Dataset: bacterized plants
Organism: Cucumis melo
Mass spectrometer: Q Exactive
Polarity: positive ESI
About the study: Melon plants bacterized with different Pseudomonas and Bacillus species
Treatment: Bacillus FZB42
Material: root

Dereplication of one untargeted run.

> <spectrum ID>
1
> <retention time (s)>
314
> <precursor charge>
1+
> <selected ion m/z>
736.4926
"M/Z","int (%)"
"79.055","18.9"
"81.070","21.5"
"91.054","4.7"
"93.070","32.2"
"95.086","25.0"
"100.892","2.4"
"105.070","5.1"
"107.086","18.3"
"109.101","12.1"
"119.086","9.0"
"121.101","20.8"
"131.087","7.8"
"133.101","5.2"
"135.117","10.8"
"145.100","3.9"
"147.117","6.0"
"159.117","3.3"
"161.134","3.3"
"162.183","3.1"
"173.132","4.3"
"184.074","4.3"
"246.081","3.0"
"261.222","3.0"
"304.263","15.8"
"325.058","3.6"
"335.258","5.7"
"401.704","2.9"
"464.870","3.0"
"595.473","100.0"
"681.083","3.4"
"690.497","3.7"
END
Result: phosphatidylethanolamine; PE 36:6; C41H70NO8P; [M+H]+.
Peak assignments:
  79.055 C6H7+
  81.070 C6H9+
  91.054 C7H7+
  93.070 C7H9+
  95.086 C7H11+
  105.070 C8H9+
  107.086 C8H11+
  109.101 C8H13+
  119.086 C9H11+
  121.101 C9H13+
  131.087 C10H11+
  133.101 C10H13+
  135.117 C10H15+
  147.117 C11H15+
  173.132 C13H17+
  304.263 C20H34NO+
  335.258 C21H35O3+
  595.473 C39H63O4+ (loss of C2H8NO4P)

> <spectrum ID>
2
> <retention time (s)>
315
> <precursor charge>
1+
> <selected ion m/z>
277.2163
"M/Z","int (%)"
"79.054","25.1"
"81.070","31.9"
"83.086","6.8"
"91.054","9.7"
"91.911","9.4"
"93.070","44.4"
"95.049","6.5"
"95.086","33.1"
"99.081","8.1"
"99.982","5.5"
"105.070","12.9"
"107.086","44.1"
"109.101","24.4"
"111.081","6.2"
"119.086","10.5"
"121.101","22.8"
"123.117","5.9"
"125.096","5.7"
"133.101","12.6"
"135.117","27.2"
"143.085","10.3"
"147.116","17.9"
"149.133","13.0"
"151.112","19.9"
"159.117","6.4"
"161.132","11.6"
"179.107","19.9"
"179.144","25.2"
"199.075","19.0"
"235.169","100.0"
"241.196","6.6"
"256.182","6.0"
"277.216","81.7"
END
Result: The ion is C18H29O2+. May be an in-source fragment. (p = 1.00).
Peak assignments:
  79.054 C6H7+ (loss of C12H22O2)
  81.070 C6H9+ (loss of C12H20O2)
  83.086 C6H11+ (loss of C12H18O2)
  91.054 C7H7+ (loss of C11H22O2)
  93.070 C7H9+ (loss of C11H20O2)
  95.049 C6H7O+ (loss of C12H22O)
  95.086 C7H11+ (loss of C11H18O2)
  99.081 C6H11O+ (loss of C12H18O)
  105.070 C8H9+ (loss of C10H20O2)
  107.086 C8H11+ (loss of C10H18O2)
  109.101 C8H13+ (loss of C10H16O2)
  111.081 C7H11O+ (loss of C11H18O)
  119.086 C9H11+ (loss of C9H18O2)
  121.101 C9H13+ (loss of C9H16O2)
  123.117 C9H15+ (loss of C9H14O2)
  125.096 C8H13O+ (loss of C10H16O)
  133.101 C10H13+ (loss of C8H16O2)
  135.117 C10H15+ (loss of C8H14O2)
  143.085 C11H11+ (loss of C7H18O2)
  147.116 C11H15+ (loss of C7H14O2)
  149.133 C11H17+ (loss of C7H12O2)
  151.112 C10H15O+ (loss of C8H14O)
  159.117 C12H15+ (loss of C6H14O2)
  161.132 C12H17+ (loss of C6H12O2)
  179.107 C11H15O2+ (loss of C7H14)
  179.144 C12H19O+ (loss of C6H10O)
  235.169 C15H23O2+ (loss of C3H6)
  241.196 C18H25+ (loss of 2 H2O)
  277.216 C18H29O2+ (precursor)

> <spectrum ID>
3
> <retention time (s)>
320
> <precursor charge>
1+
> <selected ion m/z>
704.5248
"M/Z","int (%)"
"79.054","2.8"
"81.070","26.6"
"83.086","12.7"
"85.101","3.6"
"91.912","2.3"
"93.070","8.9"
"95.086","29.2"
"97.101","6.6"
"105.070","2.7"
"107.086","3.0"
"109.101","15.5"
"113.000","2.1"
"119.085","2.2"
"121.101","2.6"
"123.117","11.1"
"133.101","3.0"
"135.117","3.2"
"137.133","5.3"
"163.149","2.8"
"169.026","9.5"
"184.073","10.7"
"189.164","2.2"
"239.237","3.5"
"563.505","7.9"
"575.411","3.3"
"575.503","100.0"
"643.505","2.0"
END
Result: The ion is C38H75NO8P+. Likely class: Glycerophospholipids. (p = 1.00).
Peak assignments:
  81.070 C6H9+
  83.086 C6H11+
  93.070 C7H9+
  95.086 C7H11+
  97.101 C7H13+
  109.101 C8H13+
  123.117 C9H15+
  137.133 C10H17+
  169.026 C4H10O5P+
  184.073 C5H15NO4P+
  563.505 C36H67O4+ (loss of C2H8NO4P)
  575.503 C37H67O4+ (loss of CH8NO4P)

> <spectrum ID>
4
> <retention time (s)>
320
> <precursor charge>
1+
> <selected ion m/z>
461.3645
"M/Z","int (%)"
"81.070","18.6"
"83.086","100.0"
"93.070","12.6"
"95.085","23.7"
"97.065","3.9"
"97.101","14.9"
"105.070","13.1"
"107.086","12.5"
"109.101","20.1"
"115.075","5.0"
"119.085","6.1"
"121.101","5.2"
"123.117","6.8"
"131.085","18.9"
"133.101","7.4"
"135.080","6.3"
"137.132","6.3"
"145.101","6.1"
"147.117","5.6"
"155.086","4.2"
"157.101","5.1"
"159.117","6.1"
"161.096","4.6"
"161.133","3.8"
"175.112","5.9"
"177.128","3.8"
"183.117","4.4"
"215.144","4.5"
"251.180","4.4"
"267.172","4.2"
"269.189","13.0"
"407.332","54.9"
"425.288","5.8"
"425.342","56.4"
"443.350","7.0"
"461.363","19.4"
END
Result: Ion C29H49O4+, likely [M+H]+ of C29H48O4; structure open. Likely class: Steroids and steroid derivatives. (p = 0.84).
Peak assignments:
  81.070 C6H9+
  83.086 C6H11+
  93.070 C7H9+
  95.085 C7H11+
  97.101 C7H13+
  105.070 C8H9+
  107.086 C8H11+
  109.101 C8H13+
  115.075 C6H11O2+
  119.085 C9H11+
  121.101 C9H13+
  123.117 C9H15+
  131.085 C10H11+
  133.101 C10H13+
  135.080 C9H11O+
  137.132 C10H17+
  145.101 C11H13+
  147.117 C11H15+
  155.086 C12H11+
  157.101 C12H13+
  159.117 C12H15+
  161.096 C11H13O+
  175.112 C12H15O+
  183.117 C14H15+
  215.144 C15H19O+
  251.180 C19H23+
  407.332 C29H43O+ (loss of 3 H2O)
  425.342 C29H45O2+ (loss of 2 H2O)
  443.350 C29H47O3+ (loss of H2O)
  461.363 C29H49O4+ (precursor)

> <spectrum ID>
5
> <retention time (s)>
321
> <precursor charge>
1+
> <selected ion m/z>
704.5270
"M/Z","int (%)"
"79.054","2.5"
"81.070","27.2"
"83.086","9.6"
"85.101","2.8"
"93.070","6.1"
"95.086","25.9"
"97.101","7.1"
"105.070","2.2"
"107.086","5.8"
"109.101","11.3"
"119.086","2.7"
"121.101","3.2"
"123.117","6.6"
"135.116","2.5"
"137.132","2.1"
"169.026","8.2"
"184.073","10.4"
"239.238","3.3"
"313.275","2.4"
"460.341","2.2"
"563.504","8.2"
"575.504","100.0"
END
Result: The ion is C38H75NO8P+. Likely class: Glycerophospholipids. (p = 1.00).
Peak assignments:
  81.070 C6H9+
  83.086 C6H11+
  93.070 C7H9+
  95.086 C7H11+
  97.101 C7H13+
  107.086 C8H11+
  109.101 C8H13+
  123.117 C9H15+
  169.026 C4H10O5P+
  184.073 C5H15NO4P+
  563.504 C36H67O4+ (loss of C2H8NO4P)
  575.504 C37H67O4+ (loss of CH8NO4P)

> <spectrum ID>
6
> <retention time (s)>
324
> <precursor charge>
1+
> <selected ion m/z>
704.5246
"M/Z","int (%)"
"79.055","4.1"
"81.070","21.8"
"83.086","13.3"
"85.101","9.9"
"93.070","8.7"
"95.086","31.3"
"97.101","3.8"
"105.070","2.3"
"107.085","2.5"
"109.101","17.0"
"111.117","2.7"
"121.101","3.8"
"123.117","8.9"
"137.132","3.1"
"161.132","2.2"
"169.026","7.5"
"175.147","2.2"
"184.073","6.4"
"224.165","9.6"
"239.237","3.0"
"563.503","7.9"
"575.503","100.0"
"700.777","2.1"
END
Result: The ion is C38H75NO8P+. (p = 1.00).
Peak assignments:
  79.055 C6H7+
  81.070 C6H9+
  83.086 C6H11+
  85.101 C6H13+
  93.070 C7H9+
  95.086 C7H11+
  109.101 C8H13+
  123.117 C9H15+
  169.026 C4H10O5P+
  184.073 C5H15NO4P+
  224.165 C13H22NO2+
  563.503 C36H67O4+ (loss of C2H8NO4P)
  575.503 C37H67O4+ (loss of CH8NO4P)

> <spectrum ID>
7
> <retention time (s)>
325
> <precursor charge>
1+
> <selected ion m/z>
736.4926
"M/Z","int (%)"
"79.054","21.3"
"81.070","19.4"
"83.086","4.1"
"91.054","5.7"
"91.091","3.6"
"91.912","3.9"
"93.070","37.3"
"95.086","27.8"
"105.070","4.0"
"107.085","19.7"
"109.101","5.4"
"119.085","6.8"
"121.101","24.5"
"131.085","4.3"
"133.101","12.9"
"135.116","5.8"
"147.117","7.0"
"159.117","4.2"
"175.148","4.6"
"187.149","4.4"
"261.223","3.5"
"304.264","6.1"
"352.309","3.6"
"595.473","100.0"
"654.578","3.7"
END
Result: Fragments are those of a phosphatidylethanolamine. Mass fits PE 36:6, C41H70NO8P, as [M+H]+.
Peak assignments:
  79.054 C6H7+
  81.070 C6H9+
  83.086 C6H11+
  91.054 C7H7+
  93.070 C7H9+
  95.086 C7H11+
  105.070 C8H9+
  107.085 C8H11+
  109.101 C8H13+
  119.085 C9H11+
  121.101 C9H13+
  131.085 C10H11+
  133.101 C10H13+
  135.116 C10H15+
  147.117 C11H15+
  159.117 C12H15+
  175.148 C13H19+
  187.149 C14H19+
  304.264 C20H34NO+
  595.473 C39H63O4+ (loss of C2H8NO4P)

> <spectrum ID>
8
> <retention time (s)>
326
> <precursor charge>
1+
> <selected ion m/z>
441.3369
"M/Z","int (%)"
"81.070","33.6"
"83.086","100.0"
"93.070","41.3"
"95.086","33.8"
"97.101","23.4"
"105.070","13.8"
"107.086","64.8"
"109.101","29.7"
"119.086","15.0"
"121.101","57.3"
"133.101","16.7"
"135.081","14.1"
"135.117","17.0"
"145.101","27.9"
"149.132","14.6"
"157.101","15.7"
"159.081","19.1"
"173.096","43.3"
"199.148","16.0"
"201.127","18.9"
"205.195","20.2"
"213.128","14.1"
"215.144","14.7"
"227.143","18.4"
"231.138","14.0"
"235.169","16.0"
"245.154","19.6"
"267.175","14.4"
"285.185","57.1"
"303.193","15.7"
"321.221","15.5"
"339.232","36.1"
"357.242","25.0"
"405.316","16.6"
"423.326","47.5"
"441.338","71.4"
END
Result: The ion is C29H45O3+. (p = 1.00).
Peak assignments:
  81.070 C6H9+
  83.086 C6H11+
  93.070 C7H9+
  95.086 C7H11+
  97.101 C7H13+
  105.070 C8H9+
  107.086 C8H11+
  109.101 C8H13+
  119.086 C9H11+
  121.101 C9H13+
  133.101 C10H13+
  135.081 C9H11O+
  135.117 C10H15+
  145.101 C11H13+
  149.132 C11H17+
  157.101 C12H13+
  159.081 C11H11O+
  173.096 C12H13O+
  199.148 C15H19+
  201.127 C14H17O+
  205.195 C15H25+
  213.128 C15H17O+
  215.144 C15H19O+
  227.143 C16H19O+
  231.138 C15H19O2+
  235.169 C15H23O2+
  245.154 C16H21O2+ (loss of C13H24O)
  267.175 C19H23O+ (loss of C10H22O2)
  285.185 C19H25O2+ (loss of C10H20O)
  339.232 C23H31O2+ (loss of C6H14O)
  357.242 C23H33O3+ (loss of C6H12)
  405.316 C29H41O+ (loss of 2 H2O)
  423.326 C29H43O2+ (loss of H2O)
  441.338 C29H45O3+ (precursor)

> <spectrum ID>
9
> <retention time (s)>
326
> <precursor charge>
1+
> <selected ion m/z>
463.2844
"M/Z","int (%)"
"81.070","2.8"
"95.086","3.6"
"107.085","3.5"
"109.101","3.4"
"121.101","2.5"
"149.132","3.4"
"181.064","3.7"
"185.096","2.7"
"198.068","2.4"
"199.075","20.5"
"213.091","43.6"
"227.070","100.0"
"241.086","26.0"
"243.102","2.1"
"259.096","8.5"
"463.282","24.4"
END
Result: C30H39O4+ fits the precursor and fragments; [M+H]+ of C30H38O4. Structure not assigned.
Peak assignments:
  199.075 C13H11O2+
  213.091 C14H13O2+
  227.070 C14H11O3+
  241.086 C15H13O3+
  259.096 C15H15O4+
  463.282 C30H39O4+ (precursor)

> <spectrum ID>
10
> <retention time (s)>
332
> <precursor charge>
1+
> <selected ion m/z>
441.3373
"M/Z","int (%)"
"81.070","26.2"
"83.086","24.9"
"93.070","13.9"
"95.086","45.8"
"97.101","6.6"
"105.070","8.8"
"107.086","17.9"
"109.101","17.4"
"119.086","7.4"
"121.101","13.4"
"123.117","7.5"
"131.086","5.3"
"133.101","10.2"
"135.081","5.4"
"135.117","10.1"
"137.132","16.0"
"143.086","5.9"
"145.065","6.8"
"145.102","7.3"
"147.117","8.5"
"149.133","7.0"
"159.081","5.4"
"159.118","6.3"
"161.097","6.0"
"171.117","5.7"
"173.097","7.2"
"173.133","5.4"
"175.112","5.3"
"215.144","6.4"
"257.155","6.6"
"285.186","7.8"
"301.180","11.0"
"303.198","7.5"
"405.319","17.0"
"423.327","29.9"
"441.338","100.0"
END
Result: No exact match. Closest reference: Ergosterol peroxide, CC(C)C(C)C=CC(C)C1CCC2C1(C)CCC1C23C=CC2(CC(O)CCC12C)OO3 ([M+H]+ 429.3363), shifted by +12.0000 (+C). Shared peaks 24, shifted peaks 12. That gives C29H44O3 ([M+H]+). The formula is firmer than the structure.
Peak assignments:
  81.070 C6H9+
  83.086 C6H11+
  93.070 C7H9+
  95.086 C7H11+
  97.101 C7H13+
  105.070 C8H9+
  107.086 C8H11+
  109.101 C8H13+
  119.086 C9H11+
  121.101 C9H13+
  123.117 C9H15+
  131.086 C10H11+
  133.101 C10H13+
  135.081 C9H11O+
  135.117 C10H15+
  137.132 C10H17+
  143.086 C11H11+
  145.102 C11H13+
  147.117 C11H15+
  149.133 C11H17+
  159.118 C12H15+
  161.097 C11H13O+
  171.117 C13H15+
  173.097 C12H13O+
  173.133 C13H17+
  175.112 C12H15O+
  215.144 C15H19O+
  423.327 C29H43O2+ (loss of H2O)
  441.338 C29H45O3+ (precursor)

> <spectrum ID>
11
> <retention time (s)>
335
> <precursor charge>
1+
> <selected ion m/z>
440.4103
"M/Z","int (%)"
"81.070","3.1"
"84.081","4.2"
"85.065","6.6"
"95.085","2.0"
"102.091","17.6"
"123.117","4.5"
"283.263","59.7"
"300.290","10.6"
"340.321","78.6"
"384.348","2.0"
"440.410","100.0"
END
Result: Ion C27H54NO3+, likely [M+H]+ of C27H53NO3; structure open. Likely class: Fatty Acyls. (p = 0.97).
Peak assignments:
  84.081 C5H10N+
  85.065 C5H9O+
  102.091 C5H12NO+
  123.117 C9H15+
  283.263 C18H35O2+ (loss of C9H19NO)
  300.290 C18H38NO2+ (loss of C9H16O)
  340.321 C21H42NO2+ (loss of C6H12O)
  440.410 C27H54NO3+ (precursor)
Possible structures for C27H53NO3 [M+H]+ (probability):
  CCCCCCCCCCCCCCCC(=O)OCCN1C(C)(C)CC(O)CC1(C)C (in silico), p=20%
  something else, p=80%

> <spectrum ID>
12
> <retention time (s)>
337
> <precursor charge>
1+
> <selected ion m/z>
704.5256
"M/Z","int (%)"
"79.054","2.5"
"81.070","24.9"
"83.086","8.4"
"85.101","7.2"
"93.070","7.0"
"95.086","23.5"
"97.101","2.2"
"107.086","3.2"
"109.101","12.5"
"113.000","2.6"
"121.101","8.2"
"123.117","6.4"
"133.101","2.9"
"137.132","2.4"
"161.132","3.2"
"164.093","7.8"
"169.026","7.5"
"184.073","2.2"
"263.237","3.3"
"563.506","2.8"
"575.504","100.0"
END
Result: The ion is C38H75NO8P+. (p = 1.00).
Peak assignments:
  81.070 C6H9+
  83.086 C6H11+
  85.101 C6H13+
  93.070 C7H9+
  95.086 C7H11+
  109.101 C8H13+
  121.101 C9H13+
  123.117 C9H15+
  169.026 C4H10O5P+
  575.504 C37H67O4+ (loss of CH8NO4P)

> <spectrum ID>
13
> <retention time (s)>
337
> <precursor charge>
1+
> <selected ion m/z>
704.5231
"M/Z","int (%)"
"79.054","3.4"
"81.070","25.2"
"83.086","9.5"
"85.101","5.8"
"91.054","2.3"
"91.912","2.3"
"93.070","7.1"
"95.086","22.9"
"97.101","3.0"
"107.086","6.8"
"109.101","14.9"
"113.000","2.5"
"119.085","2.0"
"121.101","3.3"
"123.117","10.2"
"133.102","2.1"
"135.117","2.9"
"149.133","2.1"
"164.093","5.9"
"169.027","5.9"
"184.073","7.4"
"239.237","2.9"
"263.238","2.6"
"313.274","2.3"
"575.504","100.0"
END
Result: The ion is C38H75NO8P+. (p = 1.00).
Peak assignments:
  81.070 C6H9+
  83.086 C6H11+
  85.101 C6H13+
  93.070 C7H9+
  95.086 C7H11+
  107.086 C8H11+
  109.101 C8H13+
  123.117 C9H15+
  169.027 C4H10O5P+
  184.073 C5H15NO4P+
  575.504 C37H67O4+ (loss of CH8NO4P)

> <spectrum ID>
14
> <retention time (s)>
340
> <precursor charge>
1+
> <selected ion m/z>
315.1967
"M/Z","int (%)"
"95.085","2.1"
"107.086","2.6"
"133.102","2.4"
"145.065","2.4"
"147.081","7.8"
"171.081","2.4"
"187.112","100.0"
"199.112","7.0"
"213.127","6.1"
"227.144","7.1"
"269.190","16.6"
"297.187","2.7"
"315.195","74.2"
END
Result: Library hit: 1,4a-dimethyl-9-oxo-7-propan-2-yl-3,4,10,10a-tetrahydro-2H-phenanthrene-1-carboxylic acid; C20H26O3; [M+H]+; CC(C)c1ccc2c(c1)C(=O)CC1C(C)(C(=O)O)CCCC21C. Belongs to Lipids and lipid-like molecules > Prenol lipids.
Peak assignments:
  145.065 C10H9O+ (loss of C10H18O2)
  147.081 C10H11O+ (loss of C10H16O2)
  171.081 C12H11O+ (loss of C8H16O2)
  187.112 C13H15O+ (loss of C7H12O2)
  199.112 C14H15O+ (loss of C6H12O2)
  213.127 C15H17O+ (loss of C5H10O2)
  227.144 C16H19O+ (loss of C4H8O2)
  269.190 C19H25O+ (loss of CH2O2)
  315.195 C20H27O3+ (precursor)

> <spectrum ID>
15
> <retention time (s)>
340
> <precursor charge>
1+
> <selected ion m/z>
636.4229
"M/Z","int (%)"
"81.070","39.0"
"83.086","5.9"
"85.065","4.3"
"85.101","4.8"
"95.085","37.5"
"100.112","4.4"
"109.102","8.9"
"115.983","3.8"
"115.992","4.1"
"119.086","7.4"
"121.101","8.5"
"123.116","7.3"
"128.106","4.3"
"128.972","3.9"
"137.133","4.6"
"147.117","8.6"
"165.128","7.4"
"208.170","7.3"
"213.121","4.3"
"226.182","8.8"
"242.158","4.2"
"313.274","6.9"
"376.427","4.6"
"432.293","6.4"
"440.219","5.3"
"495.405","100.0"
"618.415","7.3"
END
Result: The ion is C32H63NO9P+. Likely class: Glycerophospholipids. (p = 0.98).
Peak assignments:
  81.070 C6H9+
  83.086 C6H11+
  85.065 C5H9O+
  85.101 C6H13+
  95.085 C7H11+
  100.112 C6H14N+
  109.102 C8H13+
  119.086 C9H11+
  121.101 C9H13+
  123.116 C9H15+
  128.106 C7H14NO+
  137.133 C10H17+
  147.117 C11H15+
  165.128 C11H17O+
  208.170 C13H22NO+
  313.274 C19H37O3+
  495.405 C30H55O5+ (loss of C2H8NO4P)
  618.415 C32H61NO8P+ (loss of H2O)

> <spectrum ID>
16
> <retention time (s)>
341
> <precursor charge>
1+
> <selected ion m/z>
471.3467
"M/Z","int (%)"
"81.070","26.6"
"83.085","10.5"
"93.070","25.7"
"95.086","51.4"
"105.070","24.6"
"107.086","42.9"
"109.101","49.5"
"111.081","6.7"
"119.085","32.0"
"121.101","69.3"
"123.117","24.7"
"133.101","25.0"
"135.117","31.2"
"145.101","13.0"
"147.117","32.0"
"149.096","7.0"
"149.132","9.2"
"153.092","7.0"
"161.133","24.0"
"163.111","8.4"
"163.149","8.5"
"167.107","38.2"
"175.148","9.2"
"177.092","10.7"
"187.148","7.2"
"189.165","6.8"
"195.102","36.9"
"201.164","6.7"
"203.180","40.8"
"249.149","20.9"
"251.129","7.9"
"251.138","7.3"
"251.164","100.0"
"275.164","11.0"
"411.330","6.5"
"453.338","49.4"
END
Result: The ion is C30H47O4+. (p = 1.00).
Peak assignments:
  81.070 C6H9+
  83.085 C6H11+
  93.070 C7H9+
  95.086 C7H11+
  105.070 C8H9+
  107.086 C8H11+
  109.101 C8H13+
  111.081 C7H11O+
  119.085 C9H11+
  121.101 C9H13+
  123.117 C9H15+
  133.101 C10H13+
  135.117 C10H15+
  145.101 C11H13+
  147.117 C11H15+
  149.096 C10H13O+
  149.132 C11H17+
  153.092 C9H13O2+
  161.133 C12H17+
  163.111 C11H15O+
  163.149 C12H19+
  167.107 C10H15O2+
  175.148 C13H19+
  177.092 C11H13O2+
  187.148 C14H19+
  195.102 C11H15O3+
  201.164 C15H21+
  203.180 C15H23+
  249.149 C15H21O3+
  251.129 C14H19O4+
  251.164 C15H23O3+
  275.164 C17H23O3+ (loss of C13H24O)
  453.338 C30H45O3+ (loss of H2O)

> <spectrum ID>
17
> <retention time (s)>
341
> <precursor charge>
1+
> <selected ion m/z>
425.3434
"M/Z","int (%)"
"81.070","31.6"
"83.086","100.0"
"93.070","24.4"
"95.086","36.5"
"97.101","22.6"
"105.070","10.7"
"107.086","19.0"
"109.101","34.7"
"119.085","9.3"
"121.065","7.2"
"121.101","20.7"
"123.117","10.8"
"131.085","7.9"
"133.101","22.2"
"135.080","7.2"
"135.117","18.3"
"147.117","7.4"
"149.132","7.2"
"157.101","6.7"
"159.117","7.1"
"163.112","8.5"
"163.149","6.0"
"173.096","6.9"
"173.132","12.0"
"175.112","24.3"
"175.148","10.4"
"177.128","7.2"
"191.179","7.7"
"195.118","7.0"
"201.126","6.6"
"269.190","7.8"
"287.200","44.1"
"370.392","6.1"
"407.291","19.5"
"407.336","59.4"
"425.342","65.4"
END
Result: The ion is C29H45O2+. (p = 1.00).
Peak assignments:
  81.070 C6H9+
  83.086 C6H11+
  93.070 C7H9+
  95.086 C7H11+
  97.101 C7H13+
  105.070 C8H9+
  107.086 C8H11+
  109.101 C8H13+
  119.085 C9H11+
  121.065 C8H9O+
  121.101 C9H13+
  123.117 C9H15+
  131.085 C10H11+
  133.101 C10H13+
  135.080 C9H11O+
  135.117 C10H15+
  147.117 C11H15+
  149.132 C11H17+
  157.101 C12H13+
  159.117 C12H15+
  163.112 C11H15O+
  163.149 C12H19+
  173.096 C12H13O+
  173.132 C13H17+
  175.112 C12H15O+
  175.148 C13H19+
  177.128 C12H17O+
  191.179 C14H23+
  195.118 C15H15+
  269.190 C19H25O+ (loss of C10H20O)
  287.200 C19H27O2+ (loss of C10H18)
  425.342 C29H45O2+ (precursor)

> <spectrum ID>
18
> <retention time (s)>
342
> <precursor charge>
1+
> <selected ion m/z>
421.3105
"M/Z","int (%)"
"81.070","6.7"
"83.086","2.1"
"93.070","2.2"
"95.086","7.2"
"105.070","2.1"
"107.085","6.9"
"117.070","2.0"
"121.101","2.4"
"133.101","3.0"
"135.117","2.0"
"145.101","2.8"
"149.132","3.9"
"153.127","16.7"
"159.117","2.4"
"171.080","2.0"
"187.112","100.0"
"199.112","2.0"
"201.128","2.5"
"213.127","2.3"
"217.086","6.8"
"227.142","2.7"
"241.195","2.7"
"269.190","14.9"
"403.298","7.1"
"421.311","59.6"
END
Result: The ion is C29H41O2+. Likely class: Prenol lipids. (p = 0.99).
Peak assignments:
  81.070 C6H9+
  95.086 C7H11+
  107.085 C8H11+
  153.127 C10H17O+
  187.112 C13H15O+
  269.190 C19H25O+ (loss of C10H16O)
  403.298 C29H39O+ (loss of H2O)
  421.311 C29H41O2+ (precursor)
